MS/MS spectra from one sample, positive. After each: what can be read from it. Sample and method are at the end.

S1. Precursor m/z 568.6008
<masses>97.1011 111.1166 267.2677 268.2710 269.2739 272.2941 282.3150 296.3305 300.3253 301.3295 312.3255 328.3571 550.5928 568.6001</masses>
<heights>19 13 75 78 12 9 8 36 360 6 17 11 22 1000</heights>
<assignment>"C7H13+" "" "C18H35O+" "" "" "" "" "C20H42N+" "C19H42NO+" "" "C20H42NO+" "" "C37H76NO+ loss of H2O" "C37H78NO2+ precursor"</assignment>
Call: Best formula C37H77NO2 as [M+H]+; not identified further. Retention time: 3730 s.

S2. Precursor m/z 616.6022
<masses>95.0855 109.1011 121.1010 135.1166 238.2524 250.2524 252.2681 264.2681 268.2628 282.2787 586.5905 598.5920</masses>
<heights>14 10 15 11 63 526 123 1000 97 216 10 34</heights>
<assignment>"" "" "" "" "C16H32N+" "C17H32N+" "C17H34N+" "C18H34N+" "C17H34NO+" "C18H36NO+" "" ""</assignment>
Call: Ion formula C41H78NO2+; adduct and structure open. Class: Sphingolipids. Retention time: 3795 s.

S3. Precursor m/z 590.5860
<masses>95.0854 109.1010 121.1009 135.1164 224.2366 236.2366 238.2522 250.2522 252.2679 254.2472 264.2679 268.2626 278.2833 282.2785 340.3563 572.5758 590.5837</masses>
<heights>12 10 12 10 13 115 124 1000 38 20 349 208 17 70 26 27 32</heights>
<assignment>"" "" "" "" "" "C16H30N+" "C16H32N+" "C17H32N+" "" "" "C18H34N+" "C17H34NO+" "" "C18H36NO+" "" "" "C39H76NO2+ precursor"</assignment>
Call: ceramide; Cer 39:1;O2; C39H77NO3; [M+H-H2O]+. Only the total of carbons and double bonds is known. Retention time: 3804 s.

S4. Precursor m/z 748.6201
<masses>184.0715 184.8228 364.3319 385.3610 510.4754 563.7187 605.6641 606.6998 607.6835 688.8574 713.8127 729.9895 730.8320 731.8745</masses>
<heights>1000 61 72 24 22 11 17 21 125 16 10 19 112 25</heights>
<assignment>"C5H15NO4P+" "" "" "" "" "" "" "" "" "" "" "" "" ""</assignment>
Call: ether phosphatidylcholine; PC O-34:0; C42H86NO7P; [M+H]+. Only the total of carbons and double bonds is known. Retention time: 3853 s.

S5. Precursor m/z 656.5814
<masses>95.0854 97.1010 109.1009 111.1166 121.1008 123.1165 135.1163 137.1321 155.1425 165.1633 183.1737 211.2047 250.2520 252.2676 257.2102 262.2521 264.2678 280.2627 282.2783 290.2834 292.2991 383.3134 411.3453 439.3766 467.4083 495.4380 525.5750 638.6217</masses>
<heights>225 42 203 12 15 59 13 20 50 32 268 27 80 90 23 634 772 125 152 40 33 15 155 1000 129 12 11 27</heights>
<assignment>"C7H11+" "C7H13+" "C8H13+" "" "" "C9H15+" "" "" "C10H19O+" "" "C12H23O+" "" "C17H32N+" "C17H34N+" "" "C18H32N+" "C18H34N+" "C18H34NO+" "C18H36NO+" "C20H36N+" "" "" "C25H47O4+" "C27H51O4+" "C29H55O4+ loss of C10H23NO2" "" "" ""</assignment>
Call: Ion formula C39H78NO6+; adduct and structure open. Class: Glycerolipids. Retention time: 3877 s.

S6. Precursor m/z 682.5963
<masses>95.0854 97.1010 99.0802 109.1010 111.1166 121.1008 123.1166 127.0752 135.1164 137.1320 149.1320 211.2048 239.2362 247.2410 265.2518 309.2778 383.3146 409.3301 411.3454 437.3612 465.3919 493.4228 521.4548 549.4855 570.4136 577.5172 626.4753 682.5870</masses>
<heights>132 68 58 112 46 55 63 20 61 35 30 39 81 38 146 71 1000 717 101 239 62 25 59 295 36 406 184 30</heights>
<assignment>"C7H11+" "C7H13+" "C6H11O+" "C8H13+" "C8H15+" "C9H13+" "C9H15+" "" "C10H15+" "" "" "" "C16H31O+" "" "C18H33O+" "C20H37O2+" "C23H43O4+" "C25H45O4+" "C25H47O4+" "C27H49O4+" "C29H53O4+" "" "C33H61O4+ loss of C8H19NO2" "C35H65O4+ loss of C6H15NO2" "" "C37H69O4+ loss of C4H11NO2" "" ""</assignment>
Call: Lipid: TG 38:1 (C41H76O6, [M+NH4]+). Only the total of carbons and double bonds is known. Retention time: 3913 s.

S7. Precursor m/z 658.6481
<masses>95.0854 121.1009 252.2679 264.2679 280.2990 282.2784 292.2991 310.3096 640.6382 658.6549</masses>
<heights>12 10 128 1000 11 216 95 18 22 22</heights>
<assignment>"" "" "C17H34N+" "C18H34N+" "" "C18H36NO+" "C20H38N+" "" "" "C44H84NO2+ precursor"</assignment>
Call: Ion formula C44H84NO2+; adduct and structure open. Class: Sphingolipids. Retention time: 3955 s.

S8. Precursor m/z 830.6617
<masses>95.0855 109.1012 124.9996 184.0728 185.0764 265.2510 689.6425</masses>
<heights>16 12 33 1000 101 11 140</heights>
<assignment>"" "" "" "C5H15NO4P+" "" "" "C45H85O4+ loss of C2H8NO4P"</assignment>
Call: Ion formula C47H93NO8P+; adduct and structure open. Class: Glycerophospholipids. Retention time: 4026 s.

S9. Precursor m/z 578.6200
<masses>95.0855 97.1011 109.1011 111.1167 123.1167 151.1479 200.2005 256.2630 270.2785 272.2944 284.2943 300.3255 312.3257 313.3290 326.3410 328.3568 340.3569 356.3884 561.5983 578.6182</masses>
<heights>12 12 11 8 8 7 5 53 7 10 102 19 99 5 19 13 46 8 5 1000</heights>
<assignment>"C7H11+" "C7H13+" "C8H13+" "C8H15+" "C9H15+" "C11H19+" "C12H26NO+" "C16H34NO+" "C17H36NO+" "C17H38NO+" "C18H38NO+" "C19H42NO+" "C20H42NO+" "" "C21H44NO+" "C21H46NO+" "C22H46NO+" "C23H50NO+" "C39H77O+ loss of NH3" "C39H80NO+ precursor"</assignment>
Call: Ion C39H80NO+, likely [M+H]+ of C39H79NO; structure open. Retention time: 4061 s.
Ranked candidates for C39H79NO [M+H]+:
  nonatriacontanamide, CCCCCCCCCCCCCCCCCCCCCCCCCCCCCCCCCCCCCCC(N)=O 0.09
  N-octadecylhenicosanamide, CCCCCCCCCCCCCCCCCCCCC(=O)NCCCCCCCCCCCCCCCCCC 0.06
  CCCCCCCCCCCCCCCCCCCCCC(=O)NCCCCCCCCCCCCCCCCC (in silico) 0.04
  CCCCCCCCCCCCCCCCCCCNC(=O)CCCCCCCCCCCCCCCCCCC (in silico) 0.04
  none of these 0.77

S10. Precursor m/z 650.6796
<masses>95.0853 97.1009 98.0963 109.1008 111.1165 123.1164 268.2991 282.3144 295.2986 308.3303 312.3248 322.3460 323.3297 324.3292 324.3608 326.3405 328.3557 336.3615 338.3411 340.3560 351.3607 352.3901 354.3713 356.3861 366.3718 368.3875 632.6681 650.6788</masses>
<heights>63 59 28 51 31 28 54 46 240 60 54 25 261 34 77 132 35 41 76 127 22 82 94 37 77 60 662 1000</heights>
<assignment>"C7H11+" "C7H13+" "C6H12N+" "C8H13+" "C8H15+" "C9H15+" "C18H38N+" "C19H40N+" "C20H39O+" "C21H42N+" "C20H42NO+" "" "C22H43O+" "" "C22H46N+" "C21H44NO+" "C21H46NO+" "C23H46N+" "C22H44NO+" "C22H46NO+" "" "C24H50N+" "C23H48NO+" "C23H50NO+" "C24H48NO+" "C24H50NO+" "C43H86NO+ loss of H2O" "C43H88NO2+ precursor"</assignment>
Call: Best ion formula, uncertain: C43H88NO2+. Retention time: 4072 s.

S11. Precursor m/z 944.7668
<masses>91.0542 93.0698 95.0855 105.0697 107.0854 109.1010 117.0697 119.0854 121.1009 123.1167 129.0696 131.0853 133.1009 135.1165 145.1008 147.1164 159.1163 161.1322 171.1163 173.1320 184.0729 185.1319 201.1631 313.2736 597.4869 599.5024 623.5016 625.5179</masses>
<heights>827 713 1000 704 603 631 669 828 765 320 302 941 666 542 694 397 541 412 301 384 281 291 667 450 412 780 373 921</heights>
<assignment>"C7H7+" "C7H9+" "C7H11+" "C8H9+" "C8H11+" "C8H13+" "C9H9+" "C9H11+" "C9H13+" "C9H15+" "C10H9+" "C10H11+" "C10H13+" "C10H15+" "C11H13+" "C11H15+" "C12H15+" "C12H17+" "C13H15+" "C13H17+" "" "C14H17+" "C15H21+" "C19H37O3+" "C39H65O4+" "C39H67O4+" "C41H67O4+" "C41H69O4+"</assignment>
Call: Level 3: TG 58:10 | C61H98O6 | [M+NH4]+. Retention time: 4137 s.

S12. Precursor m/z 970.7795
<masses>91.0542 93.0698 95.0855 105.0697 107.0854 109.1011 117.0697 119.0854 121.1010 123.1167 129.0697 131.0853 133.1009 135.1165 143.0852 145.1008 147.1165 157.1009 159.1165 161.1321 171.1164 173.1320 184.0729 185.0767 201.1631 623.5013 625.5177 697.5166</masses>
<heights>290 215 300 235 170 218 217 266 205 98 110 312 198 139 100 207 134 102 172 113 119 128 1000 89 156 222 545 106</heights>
<assignment>"C7H7+" "C7H9+" "C7H11+" "C8H9+" "C8H11+" "C8H13+" "C9H9+" "C9H11+" "C9H13+" "C9H15+" "C10H9+" "C10H11+" "C10H13+" "C10H15+" "C11H11+" "C11H13+" "C11H15+" "C12H13+" "C12H15+" "C12H17+" "C13H15+" "C13H17+" "" "" "C15H21+" "C41H67O4+" "C41H69O4+" "C47H69O4+"</assignment>
Call: Level 3: TG 60:11 | C63H100O6 | [M+NH4]+. Retention time: 4153 s.

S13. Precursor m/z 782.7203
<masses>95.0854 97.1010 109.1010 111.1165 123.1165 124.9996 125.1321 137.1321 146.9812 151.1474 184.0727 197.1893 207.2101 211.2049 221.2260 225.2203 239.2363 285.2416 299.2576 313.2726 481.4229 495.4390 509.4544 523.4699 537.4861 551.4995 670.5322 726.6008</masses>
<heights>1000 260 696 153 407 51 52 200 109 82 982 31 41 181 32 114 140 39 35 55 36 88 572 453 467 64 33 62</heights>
<assignment>"C7H11+" "C7H13+" "C8H13+" "C8H15+" "C9H15+" "" "C9H17+" "C10H17+" "" "C11H19+" "" "" "C15H27+" "C14H27O+" "" "C15H29O+" "C16H31O+" "" "" "C19H37O3+" "" "C31H59O4+" "C32H61O4+" "C33H63O4+" "C34H65O4+" "C35H67O4+" "" ""</assignment>
Call: triacylglycerol; TG 45:0; C48H92O6; [M+NH4]+. Only the total of carbons and double bonds is known. Retention time: 4194 s.

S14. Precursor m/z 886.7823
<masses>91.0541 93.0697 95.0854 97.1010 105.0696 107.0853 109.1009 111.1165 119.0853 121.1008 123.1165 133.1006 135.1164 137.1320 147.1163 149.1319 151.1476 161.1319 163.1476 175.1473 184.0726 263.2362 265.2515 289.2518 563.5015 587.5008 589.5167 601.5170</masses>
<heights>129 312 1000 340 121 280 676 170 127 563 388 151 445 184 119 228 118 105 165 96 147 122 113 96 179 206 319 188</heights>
<assignment>"C7H7+" "C7H9+" "C7H11+" "C7H13+" "C8H9+" "C8H11+" "C8H13+" "C8H15+" "C9H11+" "C9H13+" "C9H15+" "C10H13+" "C10H15+" "C10H17+" "C11H15+" "C11H17+" "C11H19+" "C12H17+" "C12H19+" "C13H19+" "" "C18H31O+" "C18H33O+" "C20H33O+" "C36H67O4+" "C38H67O4+" "C38H69O4+" "C39H69O4+"</assignment>
Call: triacylglycerol; TG 53:4; C56H100O6; [M+NH4]+. Retention time: 4220 s.

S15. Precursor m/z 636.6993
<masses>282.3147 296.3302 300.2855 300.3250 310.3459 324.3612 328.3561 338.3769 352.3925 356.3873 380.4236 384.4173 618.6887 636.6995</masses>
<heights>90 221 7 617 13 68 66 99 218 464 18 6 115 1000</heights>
<assignment>"C19H40N+" "C20H42N+" "" "C19H42NO+" "" "C22H46N+" "C21H46NO+" "C23H48N+" "C24H50N+" "C23H50NO+" "" "" "C43H88N+ loss of H2O" "C43H90NO+ precursor"</assignment>
Call: Best ion formula, uncertain: C43H90NO+. Retention time: 4244 s.

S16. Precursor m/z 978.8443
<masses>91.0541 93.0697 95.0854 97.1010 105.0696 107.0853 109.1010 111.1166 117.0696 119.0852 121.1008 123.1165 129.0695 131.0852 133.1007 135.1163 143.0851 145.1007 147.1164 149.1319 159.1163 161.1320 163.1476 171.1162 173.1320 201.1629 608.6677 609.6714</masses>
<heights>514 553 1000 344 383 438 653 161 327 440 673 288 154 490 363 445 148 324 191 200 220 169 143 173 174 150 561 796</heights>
<assignment>"C7H7+" "C7H9+" "C7H11+" "C7H13+" "C8H9+" "C8H11+" "C8H13+" "C8H15+" "C9H9+" "C9H11+" "C9H13+" "C9H15+" "C10H9+" "C10H11+" "C10H13+" "C10H15+" "C11H11+" "C11H13+" "C11H15+" "C11H17+" "C12H15+" "C12H17+" "C12H19+" "C13H15+" "C13H17+" "C15H21+" "C41H86NO+" ""</assignment>
Call: Best ion formula, uncertain: C63H112NO6+. Class: Glycerolipids. Retention time: 4273 s.

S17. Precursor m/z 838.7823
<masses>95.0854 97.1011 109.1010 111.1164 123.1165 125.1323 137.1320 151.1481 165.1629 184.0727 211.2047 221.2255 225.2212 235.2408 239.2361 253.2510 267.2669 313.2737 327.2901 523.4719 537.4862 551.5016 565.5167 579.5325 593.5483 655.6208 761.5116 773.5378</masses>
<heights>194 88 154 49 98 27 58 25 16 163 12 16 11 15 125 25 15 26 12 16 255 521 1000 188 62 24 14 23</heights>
<assignment>"C7H11+" "C7H13+" "C8H13+" "C8H15+" "C9H15+" "" "C10H17+" "" "" "" "" "" "" "" "C16H31O+" "" "" "" "" "" "C34H65O4+" "C35H67O4+" "C36H69O4+" "C37H71O4+" "C38H73O4+" "" "" ""</assignment>
Call: triacylglycerol; TG 49:0; C52H100O6; [M+NH4]+. Retention time: 4280 s.

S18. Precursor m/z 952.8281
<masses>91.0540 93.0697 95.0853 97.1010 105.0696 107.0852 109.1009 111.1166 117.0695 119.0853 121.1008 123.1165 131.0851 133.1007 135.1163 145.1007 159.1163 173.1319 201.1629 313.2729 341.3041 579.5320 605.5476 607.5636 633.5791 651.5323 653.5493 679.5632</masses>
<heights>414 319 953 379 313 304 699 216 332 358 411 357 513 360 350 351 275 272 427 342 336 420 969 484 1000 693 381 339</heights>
<assignment>"C7H7+" "C7H9+" "C7H11+" "C7H13+" "C8H9+" "C8H11+" "C8H13+" "C8H15+" "C9H9+" "C9H11+" "C9H13+" "C9H15+" "C10H11+" "C10H13+" "C10H15+" "C11H13+" "C12H15+" "C13H17+" "C15H21+" "C19H37O3+" "C21H41O3+" "C37H71O4+" "C39H73O4+" "C39H75O4+" "C41H77O4+" "C43H71O4+" "C43H73O4+" "C45H75O4+"</assignment>
Call: Lipid: TG 58:6 (C61H106O6, [M+NH4]+). Retention time: 4285 s.

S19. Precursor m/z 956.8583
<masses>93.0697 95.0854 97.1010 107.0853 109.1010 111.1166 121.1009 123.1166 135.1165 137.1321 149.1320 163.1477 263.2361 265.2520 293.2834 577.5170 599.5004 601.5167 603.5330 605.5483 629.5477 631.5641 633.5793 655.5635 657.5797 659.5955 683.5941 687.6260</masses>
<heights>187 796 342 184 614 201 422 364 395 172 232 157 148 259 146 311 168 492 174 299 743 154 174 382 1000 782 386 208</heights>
<assignment>"C7H9+" "C7H11+" "C7H13+" "C8H11+" "C8H13+" "C8H15+" "C9H13+" "C9H15+" "C10H15+" "C10H17+" "C11H17+" "C12H19+" "C18H31O+" "C18H33O+" "C20H37O+" "C37H69O4+" "C39H67O4+" "C39H69O4+" "C39H71O4+" "C39H73O4+" "C41H73O4+" "C41H75O4+" "C41H77O4+" "C43H75O4+" "C43H77O4+" "C43H79O4+" "C45H79O4+" "C45H83O4+"</assignment>
Call: Lipid: TG 58:4 (C61H110O6, [M+NH4]+). Sum composition; the individual chains are not resolved. Retention time: 4317 s.

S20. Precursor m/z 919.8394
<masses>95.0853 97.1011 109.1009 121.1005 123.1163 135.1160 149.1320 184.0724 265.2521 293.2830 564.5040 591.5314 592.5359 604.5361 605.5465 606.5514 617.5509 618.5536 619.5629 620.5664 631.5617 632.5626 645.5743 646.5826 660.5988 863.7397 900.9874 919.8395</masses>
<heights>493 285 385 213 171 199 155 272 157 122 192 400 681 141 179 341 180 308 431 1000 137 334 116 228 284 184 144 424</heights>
<assignment>"C7H11+" "C7H13+" "C8H13+" "C9H13+" "C9H15+" "C10H15+" "C11H17+" "" "C18H33O+" "" "" "" "" "" "" "" "C40H73O4+" "" "" "" "" "C40H74NO4+" "" "" "" "" "" "C57H111N2O6+ precursor"</assignment>
Call: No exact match. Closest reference: TG 53:2 ([M+NH4]+ 890.8171), shifted by +29.0265 (+CH3N). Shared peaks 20, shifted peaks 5. Likely C57H107NO6, observed as [M+NH4]+. The link is tentative. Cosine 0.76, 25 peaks. Retention time: 4319 s.

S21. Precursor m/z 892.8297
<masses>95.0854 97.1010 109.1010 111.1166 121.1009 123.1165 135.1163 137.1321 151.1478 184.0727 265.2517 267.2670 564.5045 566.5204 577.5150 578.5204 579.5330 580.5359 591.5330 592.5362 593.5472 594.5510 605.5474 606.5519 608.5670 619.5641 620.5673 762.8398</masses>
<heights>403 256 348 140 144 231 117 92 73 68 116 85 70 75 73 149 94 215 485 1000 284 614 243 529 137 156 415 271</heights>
<assignment>"C7H11+" "C7H13+" "C8H13+" "C8H15+" "C9H13+" "C9H15+" "C10H15+" "C10H17+" "C11H19+" "" "C18H33O+" "C18H35O+" "" "" "C37H69O4+" "" "C37H71O4+" "" "C38H71O4+" "" "C38H73O4+" "" "C39H73O4+" "" "" "C40H75O4+" "" "C52H108NO+ loss of C4H2O5"</assignment>
Call: Ion formula C56H110NO6+; adduct and structure open. Class: Glycerolipids. Retention time: 4330 s.

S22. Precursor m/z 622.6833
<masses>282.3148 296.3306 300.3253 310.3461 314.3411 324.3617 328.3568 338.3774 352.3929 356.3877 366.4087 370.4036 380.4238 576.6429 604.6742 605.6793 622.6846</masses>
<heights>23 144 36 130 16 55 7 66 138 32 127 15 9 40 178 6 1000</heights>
<assignment>"C19H40N+" "C20H42N+" "C19H42NO+" "C21H44N+" "C20H44NO+" "C22H46N+" "C21H46NO+" "C23H48N+" "C24H50N+" "C23H50NO+" "C25H52N+" "C24H52NO+" "C26H54N+" "C40H82N+ loss of C2H6O" "C42H86N+ loss of H2O" "" "C42H88NO+ precursor"</assignment>
Call: Ion C42H88NO+, likely [M+H]+ of C42H87NO; structure open. Retention time: 4338 s.

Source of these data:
Sample origin: Homo sapiens
Mass spectrometer: LTQ Orbitrap Velos
Preparation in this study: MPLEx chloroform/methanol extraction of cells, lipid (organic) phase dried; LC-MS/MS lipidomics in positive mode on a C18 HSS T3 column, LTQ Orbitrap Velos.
Study design: Lipidomics of primary human lung fibroblasts infected with recombinant MERS coronavirus (icMERS-CoV) or mock-infected, sampled over a 0 to 48 h time course. The design aims to capture host lipid responses to infection.
Material: primary lung fibroblasts
Method: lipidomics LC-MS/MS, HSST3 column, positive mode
Time: 12 h
Treatment: mock infection (control)
Title: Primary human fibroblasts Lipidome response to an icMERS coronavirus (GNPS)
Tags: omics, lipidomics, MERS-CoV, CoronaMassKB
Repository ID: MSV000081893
